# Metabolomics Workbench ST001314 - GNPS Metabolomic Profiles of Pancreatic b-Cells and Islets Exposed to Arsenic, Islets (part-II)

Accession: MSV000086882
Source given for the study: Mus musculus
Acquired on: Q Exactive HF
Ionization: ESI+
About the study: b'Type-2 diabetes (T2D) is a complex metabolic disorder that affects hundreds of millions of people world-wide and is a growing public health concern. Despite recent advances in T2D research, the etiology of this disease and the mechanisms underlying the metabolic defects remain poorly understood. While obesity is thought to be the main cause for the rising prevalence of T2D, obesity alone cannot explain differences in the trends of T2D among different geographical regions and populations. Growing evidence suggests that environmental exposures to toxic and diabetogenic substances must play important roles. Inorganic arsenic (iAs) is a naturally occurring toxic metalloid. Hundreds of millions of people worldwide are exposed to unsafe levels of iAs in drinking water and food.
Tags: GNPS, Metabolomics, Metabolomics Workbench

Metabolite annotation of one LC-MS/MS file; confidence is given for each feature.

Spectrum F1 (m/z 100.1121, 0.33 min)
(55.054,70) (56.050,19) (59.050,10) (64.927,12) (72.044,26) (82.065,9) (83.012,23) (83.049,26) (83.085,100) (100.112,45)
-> C6H14N+; most likely C6H13N as [M+H]+. No structure assigned. Likely class: Organonitrogen compounds.
Fragment ions: 55.054: C4H7+; 56.050: C3H6N+; 83.085: C6H11+; 100.112: precursor
Possible structures for C6H13N [M+H]+ (probability): Cyclohexylamine, NC1CCCCC1 40%; something else 60%

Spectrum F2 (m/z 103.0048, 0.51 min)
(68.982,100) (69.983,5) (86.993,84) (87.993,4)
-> No confident match or formula.

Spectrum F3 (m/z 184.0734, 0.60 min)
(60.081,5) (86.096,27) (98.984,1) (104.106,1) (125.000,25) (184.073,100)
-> Putatively Phosphocholine (C5H15NO4P, [M]+): C[N+](C)(C)CCOP(=O)(O)O Stereochemistry is not determined. Compound class: Organic nitrogen compounds / Organonitrogen compounds.
Fragment ions: 60.081: C3H10N+ protonated trimethylamine; 86.096: C5H12N+; 98.984: H4O4P+; 104.106: C5H14NO+ choline; 125.000: C2H6O4P+; 184.073: precursor

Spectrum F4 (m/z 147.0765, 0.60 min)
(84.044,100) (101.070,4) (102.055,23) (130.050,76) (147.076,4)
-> [M+H]+ of C5H10N2O3: Glutamine, NC(=O)CCC(N)C(=O)O. Likely class: Carboxylic acids and derivatives.
Fragment ions: 84.044: C4H6NO+; 102.055: C4H8NO2+; 130.050: C5H8NO3+; 147.076: precursor
Possible structures for C5H10N2O3 [M+H]+ (probability): Glutamine, NC(=O)CCC(N)C(=O)O 91%; something else 9%

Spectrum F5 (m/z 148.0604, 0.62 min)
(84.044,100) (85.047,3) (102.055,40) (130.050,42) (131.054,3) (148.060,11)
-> C5H9NO4, seen as [M+H]+. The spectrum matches glutamic acid, NC(CCC(=O)O)C(=O)O (MSI level 2). Regioisomers cannot be ruled out by MS2.
Fragment ions: 84.044: C4H6NO+; 102.055: C4H8NO2+; 130.050: C5H8NO3+; 148.060: precursor

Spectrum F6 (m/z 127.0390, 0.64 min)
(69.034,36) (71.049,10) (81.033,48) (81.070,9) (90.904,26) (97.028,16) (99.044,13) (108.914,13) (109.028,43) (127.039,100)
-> Ion formula C6H7O3+; adduct and structure open.
Fragment ions: 69.034: C4H5O+; 71.049: C4H7O+; 81.033: C5H5O+; 97.028: C5H5O2+; 99.044: C5H7O2+; 109.028: C6H5O2+; 127.039: precursor

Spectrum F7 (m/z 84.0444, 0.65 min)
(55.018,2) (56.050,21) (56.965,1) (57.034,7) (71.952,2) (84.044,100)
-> Ion formula C4H6NO+; adduct and structure open. Possibly formed in the source.
Fragment ions: 55.018: C3H3O+; 56.050: C3H6N+; 57.034: C3H5O+; 84.044: precursor

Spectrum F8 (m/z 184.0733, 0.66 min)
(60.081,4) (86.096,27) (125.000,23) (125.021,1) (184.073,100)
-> [M]+ of C5H15NO4P: Phosphocholine, C[N+](C)(C)CCOP(=O)([O-])O.
Fragment ions: 60.081: C3H10N+ protonated trimethylamine; 86.096: C5H12N+; 125.000: C2H6O4P+; 184.073: precursor
Possible structures for C5H14NO4P [M]+ (probability): Phosphocholine, C[N+](C)(C)CCOP(=O)([O-])O 96%; something else 4%
